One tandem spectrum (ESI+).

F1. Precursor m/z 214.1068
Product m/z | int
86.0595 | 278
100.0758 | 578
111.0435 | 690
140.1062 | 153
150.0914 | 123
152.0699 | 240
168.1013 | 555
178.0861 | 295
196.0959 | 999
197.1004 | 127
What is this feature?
C10H16NO4+; most likely C10H15NO4 as [M+H]+. No structure assigned. Confidence 0.95. Observed at 0.3 min.
Candidates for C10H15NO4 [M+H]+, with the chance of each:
- 43% 2,5-dihydroxy-5-methyl-3-morpholin-4-ylcyclopent-2-en-1-one, CC1(O)CC(N2CCOCC2)=C(O)C1=O
- 57% none of these
Peak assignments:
- m/z 86.0595 C4H8NO+
- m/z 100.0758 C5H10NO+
- m/z 111.0435 C6H7O2+
- m/z 140.1062 C8H14NO+ loss of C2H2O3
- m/z 150.0914 C9H12NO+ loss of CH2O2 + H2O
- m/z 152.0699 C8H10NO2+ loss of C2H6O2
- m/z 168.1013 C9H14NO2+ loss of CH2O2
- m/z 178.0861 C10H12NO2+ loss of 2 H2O
- m/z 196.0959 C10H14NO3+ loss of H2O

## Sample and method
Source given for the study: food metagenome
Instrument: maXis
Material: food and beverage
Method: C18 RP-UHPLC, Bruker maXis Impact Q-TOF, positive mode LC-MS/MS
Extract: ethanol
Title: Global Foodomics dataset 3500
